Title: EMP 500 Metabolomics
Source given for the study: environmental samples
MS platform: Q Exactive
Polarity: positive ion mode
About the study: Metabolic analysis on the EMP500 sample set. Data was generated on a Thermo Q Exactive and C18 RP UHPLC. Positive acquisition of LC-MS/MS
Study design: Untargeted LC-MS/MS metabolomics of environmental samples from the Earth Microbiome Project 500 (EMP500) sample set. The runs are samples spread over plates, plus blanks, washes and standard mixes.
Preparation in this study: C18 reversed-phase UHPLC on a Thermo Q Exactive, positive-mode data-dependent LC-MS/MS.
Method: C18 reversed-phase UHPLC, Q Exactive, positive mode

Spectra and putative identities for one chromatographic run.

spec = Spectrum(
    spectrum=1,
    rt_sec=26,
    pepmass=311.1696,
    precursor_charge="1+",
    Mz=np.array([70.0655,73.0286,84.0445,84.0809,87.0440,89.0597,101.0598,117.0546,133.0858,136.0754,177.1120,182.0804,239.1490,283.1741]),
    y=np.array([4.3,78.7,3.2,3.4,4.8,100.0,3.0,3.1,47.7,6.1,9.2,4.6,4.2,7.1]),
    annotation=["","C3H5O2+","","","C4H7O2+","C4H9O2+","","","C6H13O3+","","C8H17O4+","","C10H23O6+ (C3H4O2 lost)","C12H27O7+ (CO lost)"]
)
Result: Likely formula C13H26O8 ([M+H]+, ion C13H27O8+).
Possible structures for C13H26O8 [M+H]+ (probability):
O=COCCOCCOCCOCCOCCOCCO 0.57
O=C(O)CCOCCOCCOCCOCCOCCO 0.03
other 0.40

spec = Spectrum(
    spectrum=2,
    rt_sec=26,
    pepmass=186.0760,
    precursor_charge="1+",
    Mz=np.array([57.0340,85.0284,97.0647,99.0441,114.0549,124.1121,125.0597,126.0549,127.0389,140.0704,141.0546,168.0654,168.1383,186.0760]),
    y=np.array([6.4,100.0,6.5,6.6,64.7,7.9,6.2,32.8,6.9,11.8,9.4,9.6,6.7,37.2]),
    annotation=["C3H5O+","C4H5O2+","C6H9O+ (C2H3NO3 lost)","C5H7O2+ (C3H5NO2 lost)","C5H8NO2+ (C3H4O2 lost)","","C7H9O2+ (CH3NO2 lost)","C6H8NO2+ (C2H4O2 lost)","C6H7O3+ (C2H5NO lost)","C7H10NO2+ (CH2O2 lost)","C7H9O3+ (CH3NO lost)","C8H10NO3+ (H2O lost)","","C8H12NO4+ precursor"]
)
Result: Best ion formula, uncertain: C8H12NO4+.

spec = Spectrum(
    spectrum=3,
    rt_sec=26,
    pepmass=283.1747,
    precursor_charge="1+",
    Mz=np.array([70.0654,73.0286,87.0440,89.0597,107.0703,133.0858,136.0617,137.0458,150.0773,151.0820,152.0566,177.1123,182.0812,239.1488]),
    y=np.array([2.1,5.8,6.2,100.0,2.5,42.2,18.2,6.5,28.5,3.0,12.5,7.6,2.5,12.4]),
    annotation=["","","C4H7O2+","C4H9O2+","","C6H13O3+","","","","","","C8H17O4+","","C10H23O6+ (C2H4O lost)"]
)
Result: C12H26O7, [M+H]+: Hexaethylene glycol or an isomer (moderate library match). O(CCO)CCOCCOCCOCCOCCO

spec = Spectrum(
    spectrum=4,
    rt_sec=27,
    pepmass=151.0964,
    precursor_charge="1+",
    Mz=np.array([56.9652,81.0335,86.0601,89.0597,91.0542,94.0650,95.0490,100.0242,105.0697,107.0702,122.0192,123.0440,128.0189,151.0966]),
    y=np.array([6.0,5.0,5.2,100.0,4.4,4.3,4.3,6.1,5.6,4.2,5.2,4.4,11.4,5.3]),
    annotation=["","C5H5O+ (CH10O3 lost)","","C4H9O2+ (C2H6O2 lost)","","","","","","C4H11O3+ (C2H4O lost)","","","","C6H15O4+ precursor"]
)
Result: Likely formula C6H14O4 ([M+H]+, ion C6H15O4+).
Possible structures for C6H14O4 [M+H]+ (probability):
Triethylene glycol, OCCOCCOCCO 0.47
other 0.53

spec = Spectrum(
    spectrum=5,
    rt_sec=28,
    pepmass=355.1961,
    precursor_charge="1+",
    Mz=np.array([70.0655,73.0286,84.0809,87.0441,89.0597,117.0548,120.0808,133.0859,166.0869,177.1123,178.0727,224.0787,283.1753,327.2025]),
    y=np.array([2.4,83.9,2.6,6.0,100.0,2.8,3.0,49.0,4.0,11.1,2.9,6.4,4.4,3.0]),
    annotation=["","C3H5O2+","","C4H7O2+","C4H9O2+","","","C6H13O3+","","C8H17O4+","","","C12H27O7+ (C3H4O2 lost)",""]
)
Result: Likely formula C15H30O9 ([M+H]+, ion C15H31O9+).
Possible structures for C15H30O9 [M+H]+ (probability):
O=COCCOCCOCCOCCOCCOCCOCCO (in silico) 0.22
other 0.78

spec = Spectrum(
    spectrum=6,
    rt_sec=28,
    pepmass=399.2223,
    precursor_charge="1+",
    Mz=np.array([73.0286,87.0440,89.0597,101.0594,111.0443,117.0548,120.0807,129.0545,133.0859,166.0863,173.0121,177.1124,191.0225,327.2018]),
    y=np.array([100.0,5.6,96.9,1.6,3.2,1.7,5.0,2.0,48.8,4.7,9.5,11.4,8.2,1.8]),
    annotation=["C3H5O2+","C4H7O2+","C4H9O2+","","","","","","C6H13O3+","","","C8H17O4+","",""]
)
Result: Likely formula C17H34O10 ([M+H]+, ion C17H35O10+).
Possible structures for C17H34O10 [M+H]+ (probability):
O=COCCOCCOCCOCCOCCOCCOCCOCCO (in silico) 0.17
O=C(O)CCOCCOCCOCCOCCOCCOCCOCCO 0.15
other 0.68

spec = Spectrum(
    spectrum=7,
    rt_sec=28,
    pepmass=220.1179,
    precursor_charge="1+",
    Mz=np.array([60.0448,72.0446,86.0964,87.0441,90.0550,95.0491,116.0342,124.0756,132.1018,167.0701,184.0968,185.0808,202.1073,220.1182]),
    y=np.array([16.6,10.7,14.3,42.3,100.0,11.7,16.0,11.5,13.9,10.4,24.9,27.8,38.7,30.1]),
    annotation=["C2H6NO+","C3H6NO+","C5H12N+","C4H7O2+","C3H8NO2+","C6H7O+","C4H6NO3+","C7H10NO+ (C2H8O4 lost)","C6H14NO2+ (C3H4O3 lost)","C9H11O3+ (2 H2O + NH3 lost)","C9H14NO3+ (2 H2O lost)","C9H13O4+ (H2O + NH3 lost)","C9H16NO4+ (H2O lost)","C9H18NO5+ precursor"]
)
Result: Composition C9H18NO5+; not identified further.

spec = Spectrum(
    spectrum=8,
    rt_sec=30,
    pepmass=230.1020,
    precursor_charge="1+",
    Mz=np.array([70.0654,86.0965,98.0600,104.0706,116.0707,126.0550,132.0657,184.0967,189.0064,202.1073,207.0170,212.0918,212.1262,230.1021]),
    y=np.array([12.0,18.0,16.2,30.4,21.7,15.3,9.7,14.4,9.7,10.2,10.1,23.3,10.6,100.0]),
    annotation=["C4H8N+","C5H12N+","C5H8NO+","C4H10NO2+","C5H10NO2+","C6H8NO2+","C5H10NO3+ (C5H6O2 lost)","C9H14NO3+ (CH2O2 lost)","","C9H16NO4+ (CO lost)","","C10H14NO4+ (H2O lost)","","C10H16NO5+ precursor"]
)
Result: Composition C10H16NO5+; not identified further.

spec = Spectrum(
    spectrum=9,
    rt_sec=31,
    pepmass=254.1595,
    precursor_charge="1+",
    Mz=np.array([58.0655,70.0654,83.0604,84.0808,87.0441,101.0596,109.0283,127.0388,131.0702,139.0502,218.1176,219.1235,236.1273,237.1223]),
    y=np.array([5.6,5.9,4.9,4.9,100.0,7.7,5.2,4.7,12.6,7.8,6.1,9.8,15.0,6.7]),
    annotation=["C3H8N+","C4H8N+","","C5H10N+","C4H7O2+","C5H9O2+","C6H5O2+","C6H7O3+","C6H11O3+","","","C10H19O5+ (H2O + NH3 lost)","",""]
)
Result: Composition C10H24NO6+; not identified further.

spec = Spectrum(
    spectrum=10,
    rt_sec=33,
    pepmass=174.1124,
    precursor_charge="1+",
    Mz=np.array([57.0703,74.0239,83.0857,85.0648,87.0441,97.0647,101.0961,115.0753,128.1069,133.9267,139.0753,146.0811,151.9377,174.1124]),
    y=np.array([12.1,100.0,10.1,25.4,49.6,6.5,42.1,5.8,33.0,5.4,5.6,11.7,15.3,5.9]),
    annotation=["C4H9+","C2H4NO2+","C6H11+ (C2H5NO3 lost)","C5H9O+ (C3H7NO2 lost)","C4H7O2+ (C4H9NO lost)","C6H9O+ (C2H7NO2 lost)","C6H13O+ (C2H3NO2 lost)","C6H11O2+ (C2H5NO lost)","C7H14NO+ (CH2O2 lost)","","C8H11O2+ (H2O + NH3 lost)","C6H12NO3+ (C2H4 lost)","","C8H16NO3+ precursor"]
)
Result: Likely formula C8H15NO3 ([M+H]+, ion C8H16NO3+).
Possible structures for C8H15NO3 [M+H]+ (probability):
2-amino-4-oxooctanoic acid, CCCCC(=O)CC(N)C(=O)O 0.12
CC(C)CC(=O)CC(N)C(=O)O (in silico) 0.04
other 0.84

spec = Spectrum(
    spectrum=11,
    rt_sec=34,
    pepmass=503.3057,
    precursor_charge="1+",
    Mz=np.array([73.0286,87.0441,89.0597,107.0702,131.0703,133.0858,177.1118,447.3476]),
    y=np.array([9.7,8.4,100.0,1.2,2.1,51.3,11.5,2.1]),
    annotation=["","C4H7O2+","C4H9O2+","C4H11O3+","C6H11O3+","C6H13O3+","C8H17O4+",""]
)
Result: undecaethylene glycol, C22H46O12, [M+H]+, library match (level 2). SMILES OCCOCCOCCOCCOCCOCCOCCOCCOCCOCCOCCO

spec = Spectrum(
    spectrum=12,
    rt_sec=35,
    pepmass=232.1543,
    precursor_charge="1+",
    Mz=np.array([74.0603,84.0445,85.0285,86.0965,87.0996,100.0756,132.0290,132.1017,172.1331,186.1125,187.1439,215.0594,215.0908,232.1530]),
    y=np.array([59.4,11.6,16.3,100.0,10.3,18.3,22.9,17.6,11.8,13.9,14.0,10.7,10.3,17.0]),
    annotation=["C3H8NO+","C4H6NO+","C4H5O2+","C5H12N+","","C5H10NO+","C4H6NO4+","C6H14NO2+","C9H18NO2+ (C2H4O2 lost)","C9H16NO3+ (C2H6O lost)","","","","C11H22NO4+ precursor"]
)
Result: Composition C11H22NO4+; not identified further. Likely class: Carboxylic acids and derivatives.

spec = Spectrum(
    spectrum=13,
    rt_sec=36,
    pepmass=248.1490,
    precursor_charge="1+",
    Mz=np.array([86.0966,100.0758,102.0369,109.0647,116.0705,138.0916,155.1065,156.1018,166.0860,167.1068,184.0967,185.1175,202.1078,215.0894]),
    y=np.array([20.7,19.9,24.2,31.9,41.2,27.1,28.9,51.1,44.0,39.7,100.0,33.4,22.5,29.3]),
    annotation=["C5H12N+","C5H10NO+","","C7H9O+","C5H10NO2+","C8H12NO+","C9H15O2+ (C2H7NO3 lost)","C8H14NO2+ (C3H8O3 lost)","C9H12NO2+ (C2H10O3 lost)","C10H15O2+ (CH7NO3 lost)","C9H14NO3+ (C2H8O2 lost)","C10H17O3+ (CH5NO2 lost)","C9H16NO4+ (C2H6O lost)",""]
)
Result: Likely formula C11H21NO5 ([M+H]+, ion C11H22NO5+).

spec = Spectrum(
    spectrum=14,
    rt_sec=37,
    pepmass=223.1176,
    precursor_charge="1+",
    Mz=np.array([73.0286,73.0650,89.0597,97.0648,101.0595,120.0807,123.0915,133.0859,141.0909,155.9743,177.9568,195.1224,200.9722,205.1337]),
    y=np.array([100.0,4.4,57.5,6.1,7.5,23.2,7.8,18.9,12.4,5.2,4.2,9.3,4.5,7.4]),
    annotation=["C3H5O2+","C4H9O+","C4H9O2+","C6H9O+","C5H9O2+","","","C6H13O3+ (C3H6O3 lost)","C8H13O2+ (CH6O4 lost)","","","C8H19O5+ (CO lost)","",""]
)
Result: Ion C9H19O6+; neutral C9H18O6, RDBE 1; structure open.

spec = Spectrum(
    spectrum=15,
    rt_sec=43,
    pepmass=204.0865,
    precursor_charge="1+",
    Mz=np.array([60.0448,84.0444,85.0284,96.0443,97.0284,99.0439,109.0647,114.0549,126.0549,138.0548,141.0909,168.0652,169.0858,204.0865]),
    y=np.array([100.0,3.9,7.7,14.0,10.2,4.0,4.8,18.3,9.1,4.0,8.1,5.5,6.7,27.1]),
    annotation=["C2H6NO+","","C4H5O2+","C5H6NO+","C5H5O2+","","C7H9O+ (CH5NO4 lost)","C5H8NO2+ (C3H6O3 lost)","C6H8NO2+ (C2H6O3 lost)","","","C8H10NO3+ (2 H2O lost)","","C8H14NO5+ precursor"]
)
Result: Composition C8H14NO5+; not identified further.

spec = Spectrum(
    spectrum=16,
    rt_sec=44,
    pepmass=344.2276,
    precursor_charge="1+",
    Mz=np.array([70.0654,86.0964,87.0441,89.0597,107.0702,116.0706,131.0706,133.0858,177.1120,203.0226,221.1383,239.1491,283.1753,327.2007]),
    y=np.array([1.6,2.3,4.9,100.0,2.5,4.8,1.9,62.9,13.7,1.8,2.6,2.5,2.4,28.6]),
    annotation=["","","C4H7O2+","C4H9O2+","","","","C6H13O3+","C8H17O4+","","","","","C14H31O8+ (NH3 lost)"]
)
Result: heptaethylene glycol, OCCOCCOCCOCCOCCOCCOCCO; C14H30O8, [M+NH4]+. No standard was run.
Possible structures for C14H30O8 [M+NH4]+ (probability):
heptaethylene glycol, OCCOCCOCCOCCOCCOCCOCCO 0.96
other 0.04

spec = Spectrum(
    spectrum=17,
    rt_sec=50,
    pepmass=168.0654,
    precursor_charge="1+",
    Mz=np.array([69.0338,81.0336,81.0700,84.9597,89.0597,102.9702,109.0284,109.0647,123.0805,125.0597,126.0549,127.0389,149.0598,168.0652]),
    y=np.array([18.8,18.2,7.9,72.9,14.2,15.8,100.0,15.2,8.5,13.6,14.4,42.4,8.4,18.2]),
    annotation=["C4H5O+ (C4H5NO2 lost)","C5H5O+ (C3H5NO2 lost)","C6H9+ (C2HNO3 lost)","","","","C6H5O2+ (C2H5NO lost)","C7H9O+ (CHNO2 lost)","","C7H9O2+ (HNCO lost)","C6H8NO2+ (C2H2O lost)","C6H7O3+ (C2H3N lost)","","C8H10NO3+ precursor"]
)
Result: Composition C8H10NO3+; not identified further.

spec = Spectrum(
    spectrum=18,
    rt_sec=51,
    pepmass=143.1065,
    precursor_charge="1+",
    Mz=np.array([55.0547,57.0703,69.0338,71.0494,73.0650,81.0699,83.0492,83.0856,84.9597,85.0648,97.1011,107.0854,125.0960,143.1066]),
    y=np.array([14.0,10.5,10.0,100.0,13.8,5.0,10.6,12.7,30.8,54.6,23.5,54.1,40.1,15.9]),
    annotation=["C4H7+ (C4H8O2 lost)","C4H9+ (C4H6O2 lost)","C4H5O+ (C4H10O lost)","C4H7O+ (C4H8O lost)","C4H9O+ (C4H6O lost)","C6H9+ (C2H6O2 lost)","C5H7O+ (C3H8O lost)","C6H11+ (C2H4O2 lost)","","C5H9O+ (C3H6O lost)","C7H13+ (CH2O2 lost)","C8H11+ (2 H2O lost)","C8H13O+ (H2O lost)","C8H15O2+ precursor"]
)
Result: Composition C8H15O2+; not identified further.

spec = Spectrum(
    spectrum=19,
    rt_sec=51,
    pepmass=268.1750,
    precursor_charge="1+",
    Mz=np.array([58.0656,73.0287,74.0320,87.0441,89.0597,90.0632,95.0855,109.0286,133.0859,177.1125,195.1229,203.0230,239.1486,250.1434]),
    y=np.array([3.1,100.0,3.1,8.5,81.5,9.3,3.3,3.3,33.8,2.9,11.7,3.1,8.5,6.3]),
    annotation=["","C3H5O2+","","C4H7O2+","C4H9O2+","","","","C6H13O3+","","C8H19O5+ (C3H7NO lost)","","C10H23O6+ (CH3N lost)",""]
)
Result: Likely formula C11H22O6 ([M+NH4]+, ion C11H26NO6+).
Possible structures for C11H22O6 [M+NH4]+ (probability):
CCOCCOCCOCCOCCOC=O (in silico) 0.10
3-[2-[2-[2-(2-hydroxyethoxy)ethoxy]ethoxy]ethoxy]propanal, O=CCCOCCOCCOCCOCCO 0.09
2-[2-[2-[2-(oxiran-2-ylmethoxy)ethoxy]ethoxy]ethoxy]ethanol, OCCOCCOCCOCCOCC1CO1 0.04
other 0.77

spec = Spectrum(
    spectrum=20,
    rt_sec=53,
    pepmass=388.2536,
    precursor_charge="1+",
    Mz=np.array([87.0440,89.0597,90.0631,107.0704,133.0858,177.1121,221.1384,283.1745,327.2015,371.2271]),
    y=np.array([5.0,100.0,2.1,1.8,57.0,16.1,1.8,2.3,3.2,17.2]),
    annotation=["C4H7O2+","C4H9O2+","","","C6H13O3+","C8H17O4+","","","","C16H35O9+ (NH3 lost)"]
)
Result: Octaethylene glycol, OCCOCCOCCOCCOCCOCCOCCOCCO; C16H34O9, [M+NH4]+. No standard was run. Likely class: Organooxygen compounds.
Possible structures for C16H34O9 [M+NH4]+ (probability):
Octaethylene glycol, OCCOCCOCCOCCOCCOCCOCCOCCO 0.91
other 0.09

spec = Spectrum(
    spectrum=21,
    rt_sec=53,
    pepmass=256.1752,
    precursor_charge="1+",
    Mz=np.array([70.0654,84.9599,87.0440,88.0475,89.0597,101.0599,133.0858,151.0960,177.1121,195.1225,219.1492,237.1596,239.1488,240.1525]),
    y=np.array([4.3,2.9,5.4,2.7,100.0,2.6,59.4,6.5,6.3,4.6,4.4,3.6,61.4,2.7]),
    annotation=["","","C4H7O2+","","C4H9O2+","","C6H13O3+","C6H15O4+","C8H17O4+ (C2H9NO2 lost)","C8H19O5+ (C2H7NO lost)","","","C10H23O6+ (NH3 lost)",""]
)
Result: pentaethylene glycol, OCCOCCOCCOCCOCCO; C10H22O6, [M+NH4]+. No standard was run.
Possible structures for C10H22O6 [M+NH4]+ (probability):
pentaethylene glycol, OCCOCCOCCOCCOCCO 0.90
other 0.10

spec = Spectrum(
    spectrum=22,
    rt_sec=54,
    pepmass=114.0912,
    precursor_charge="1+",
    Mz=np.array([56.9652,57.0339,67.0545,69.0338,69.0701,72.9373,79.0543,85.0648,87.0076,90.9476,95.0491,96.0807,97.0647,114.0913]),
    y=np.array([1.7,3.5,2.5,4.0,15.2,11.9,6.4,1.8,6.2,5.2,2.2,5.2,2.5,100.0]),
    annotation=["","C3H5O+ (C3H7N lost)","C5H7+ (CH5NO lost)","C4H5O+ (C2H7N lost)","C5H9+ (CH3NO lost)","","C6H7+ (H2O + NH3 lost)","C5H9O+ (CH3N lost)","","","","C6H10N+ (H2O lost)","C6H9O+ (NH3 lost)","C6H12NO+ precursor"]
)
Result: Composition C6H12NO+; not identified further.

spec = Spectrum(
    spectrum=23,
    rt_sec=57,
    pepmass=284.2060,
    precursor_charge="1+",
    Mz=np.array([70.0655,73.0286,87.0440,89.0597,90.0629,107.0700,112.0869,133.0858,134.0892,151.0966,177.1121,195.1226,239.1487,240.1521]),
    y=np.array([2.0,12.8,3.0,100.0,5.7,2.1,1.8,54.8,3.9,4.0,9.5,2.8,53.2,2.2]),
    annotation=["","C3H5O2+","","C4H9O2+","","","","C6H13O3+","","C6H15O4+","","","C10H23O6+ (C2H7N lost)",""]
)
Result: Likely formula C12H26O6 ([M+NH4]+, ion C12H30NO6+).
Possible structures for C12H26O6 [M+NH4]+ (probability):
3,6,9,12,15-Pentaoxaheptadecan-1-ol, CCOCCOCCOCCOCCOCCO 0.54
other 0.46

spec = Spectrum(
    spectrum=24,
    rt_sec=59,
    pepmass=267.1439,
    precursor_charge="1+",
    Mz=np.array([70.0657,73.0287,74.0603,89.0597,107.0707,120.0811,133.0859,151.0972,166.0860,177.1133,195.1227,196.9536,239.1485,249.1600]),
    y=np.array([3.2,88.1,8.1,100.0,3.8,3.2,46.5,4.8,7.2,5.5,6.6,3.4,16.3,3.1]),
    annotation=["","C3H5O2+","","C4H9O2+","","","C6H13O3+","C6H15O4+","","","C8H19O5+ (C3H4O2 lost)","","C10H23O6+ (CO lost)",""]
)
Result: Likely formula C11H22O7 ([M+H]+, ion C11H23O7+).
Possible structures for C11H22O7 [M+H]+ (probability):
O=COCCOCCOCCOCCOCCO (in silico) 0.22
other 0.78

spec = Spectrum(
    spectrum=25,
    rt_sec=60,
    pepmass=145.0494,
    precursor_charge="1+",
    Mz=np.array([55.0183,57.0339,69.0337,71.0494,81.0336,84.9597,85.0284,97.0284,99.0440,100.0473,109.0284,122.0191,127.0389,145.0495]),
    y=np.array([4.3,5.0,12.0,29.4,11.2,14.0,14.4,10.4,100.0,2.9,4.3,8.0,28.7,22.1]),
    annotation=["C3H3O+ (C3H6O3 lost)","C3H5O+ (C3H4O3 lost)","C4H5O+ (C2H4O3 lost)","C4H7O+ (C2H2O3 lost)","C5H5O+ (CH2O2 + H2O lost)","","C4H5O2+ (C2H4O2 lost)","C5H5O2+ (CH4O2 lost)","C5H7O2+ (CH2O2 lost)","","","","C6H7O3+ (H2O lost)","C6H9O4+ precursor"]
)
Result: Level 3: related to the [M+H-H2O]+ ion of Monomethyl glutaric acid, COC(=O)CCCC(=O)O, with +O (+15.9949 Da). Ion formula C6H9O4+. Probably an extra oxygen (hydroxylated or oxidized form); the site is not known. Treat the relationship as a lead only.

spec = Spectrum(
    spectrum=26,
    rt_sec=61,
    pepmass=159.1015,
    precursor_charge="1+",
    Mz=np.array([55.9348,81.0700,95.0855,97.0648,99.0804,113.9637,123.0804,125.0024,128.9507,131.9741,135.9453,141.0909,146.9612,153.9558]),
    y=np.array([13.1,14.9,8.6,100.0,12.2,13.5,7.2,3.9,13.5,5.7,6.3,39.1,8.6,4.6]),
    annotation=["","C6H9+ (C2H6O3 lost)","C7H11+ (CH2O2 + H2O lost)","C6H9O+ (C2H6O2 lost)","C6H11O+ (C2H4O2 lost)","","C8H11O+ (2 H2O lost)","","","","","C8H13O2+ (H2O lost)","",""]
)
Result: Likely formula C8H14O3 ([M+H]+, ion C8H15O3+).

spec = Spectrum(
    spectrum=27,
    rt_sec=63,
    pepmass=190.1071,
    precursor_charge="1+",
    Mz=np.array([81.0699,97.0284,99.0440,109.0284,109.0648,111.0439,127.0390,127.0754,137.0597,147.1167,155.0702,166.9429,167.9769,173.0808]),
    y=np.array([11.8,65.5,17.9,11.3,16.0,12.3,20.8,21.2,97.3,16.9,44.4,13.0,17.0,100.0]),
    annotation=["C6H9+","C5H5O2+ (C3H11NO2 lost)","C5H7O2+ (C3H9NO2 lost)","C6H5O2+ (C2H11NO2 lost)","C7H9O+ (CH7NO3 lost)","C6H7O2+ (C2H9NO2 lost)","C6H7O3+ (C2H9NO lost)","C7H11O2+ (CH5NO2 lost)","C8H9O2+ (2 H2O + NH3 lost)","","C8H11O3+ (H2O + NH3 lost)","","","C8H13O4+ (NH3 lost)"]
)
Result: Composition C8H16NO4+; not identified further.

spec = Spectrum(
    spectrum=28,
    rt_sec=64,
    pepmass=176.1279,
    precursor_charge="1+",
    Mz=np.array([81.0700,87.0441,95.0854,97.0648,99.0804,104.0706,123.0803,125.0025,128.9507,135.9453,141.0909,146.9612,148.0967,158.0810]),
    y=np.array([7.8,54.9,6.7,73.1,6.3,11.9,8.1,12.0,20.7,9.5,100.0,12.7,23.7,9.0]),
    annotation=["C6H9+ (C2H9NO3 lost)","C4H7O2+ (C4H11NO lost)","C7H11+ (CH7NO3 lost)","C6H9O+ (C2H9NO2 lost)","C6H11O+ (C2H7NO2 lost)","","C8H11O+ (2 H2O + NH3 lost)","","","","C8H13O2+ (H2O + NH3 lost)","","",""]
)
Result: Composition C8H18NO3+; not identified further.

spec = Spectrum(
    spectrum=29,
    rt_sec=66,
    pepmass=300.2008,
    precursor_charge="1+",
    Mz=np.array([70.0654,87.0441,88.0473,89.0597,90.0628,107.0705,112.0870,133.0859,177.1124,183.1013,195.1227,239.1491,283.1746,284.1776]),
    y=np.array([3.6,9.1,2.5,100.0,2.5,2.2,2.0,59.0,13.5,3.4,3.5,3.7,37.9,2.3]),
    annotation=["","C4H7O2+","","C4H9O2+","","","","C6H13O3+","","","","","C12H27O7+ (NH3 lost)",""]
)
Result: Hexaethylene glycol, OCCOCCOCCOCCOCCOCCO; C12H26O7, [M+NH4]+. No standard was run.
Possible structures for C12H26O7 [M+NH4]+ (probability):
Hexaethylene glycol, OCCOCCOCCOCCOCCOCCO 0.94
other 0.06

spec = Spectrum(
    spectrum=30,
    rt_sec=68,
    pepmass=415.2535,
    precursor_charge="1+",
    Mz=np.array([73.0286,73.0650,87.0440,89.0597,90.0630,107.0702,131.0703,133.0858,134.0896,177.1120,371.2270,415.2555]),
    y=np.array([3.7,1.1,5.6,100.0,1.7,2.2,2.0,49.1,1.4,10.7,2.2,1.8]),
    annotation=["","","C4H7O2+","C4H9O2+","","C4H11O3+","C6H11O3+","C6H13O3+","","C8H17O4+","C16H35O9+ (C2H4O lost)","C18H39O10+ precursor"]
)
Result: Formula C18H38O10, ion [M+H]+. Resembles Nonaethylene glycol (OCCOCCOCCOCCOCCOCCOCCOCCOCCO) but not peak for peak; possibly an isomer.

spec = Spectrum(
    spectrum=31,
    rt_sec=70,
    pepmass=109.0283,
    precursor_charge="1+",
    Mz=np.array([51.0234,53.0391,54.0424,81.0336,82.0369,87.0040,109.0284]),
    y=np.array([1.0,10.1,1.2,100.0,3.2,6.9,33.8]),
    annotation=["","C4H5+ (C2O2 lost)","","C5H5O+ (CO lost)","","","C6H5O2+ precursor"]
)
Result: Composition C6H5O2+; not identified further.

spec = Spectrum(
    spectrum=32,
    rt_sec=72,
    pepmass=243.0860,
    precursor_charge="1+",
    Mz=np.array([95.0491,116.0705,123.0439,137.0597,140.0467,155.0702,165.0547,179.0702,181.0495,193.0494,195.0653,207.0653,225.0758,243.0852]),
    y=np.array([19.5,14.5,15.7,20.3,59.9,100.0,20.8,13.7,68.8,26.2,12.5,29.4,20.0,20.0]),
    annotation=["C6H7O+","","C7H7O2+","C8H9O2+","C7H8O3+•","C8H11O3+ (C3H4O3 lost)","C9H9O3+ (C2H6O3 lost)","C10H11O3+ (CH2O2 + H2O lost)","C9H9O4+ (C2H6O2 lost)","C10H9O4+ (CH6O2 lost)","C10H11O4+ (CH4O2 lost)","C11H11O4+ (2 H2O lost)","C11H13O5+ (H2O lost)","C11H15O6+ precursor"]
)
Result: Likely formula C11H14O6 ([M+H]+, ion C11H15O6+).
Possible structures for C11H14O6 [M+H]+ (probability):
2,3-dihydroxy-1-(4-hydroxy-3,5-dimethoxyphenyl)propan-1-one, COc1cc(C(=O)C(O)CO)cc(OC)c1O 0.48
methyl 2-hydroxy-2-(4-hydroxy-3,5-dimethoxyphenyl)acetate, COC(=O)C(O)c1cc(OC)c(O)c(OC)c1 0.04
other 0.48

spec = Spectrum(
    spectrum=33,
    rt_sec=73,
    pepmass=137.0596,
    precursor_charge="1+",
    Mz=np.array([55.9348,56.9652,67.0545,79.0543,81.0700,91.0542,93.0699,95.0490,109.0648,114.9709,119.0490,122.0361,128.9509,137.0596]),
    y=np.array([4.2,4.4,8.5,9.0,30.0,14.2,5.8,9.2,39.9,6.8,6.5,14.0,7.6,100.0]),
    annotation=["","","C5H7+ (C3H2O2 lost)","C6H7+ (C2H2O2 lost)","C6H9+ (C2O2 lost)","C7H7+ (CH2O2 lost)","C7H9+ (CO2 lost)","C6H7O+ (C2H2O lost)","C7H9O+ (CO lost)","","C8H7O+ (H2O lost)","C7H6O2+•","","C8H9O2+ precursor"]
)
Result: Composition C8H9O2+; not identified further. May be an in-source fragment of 32.
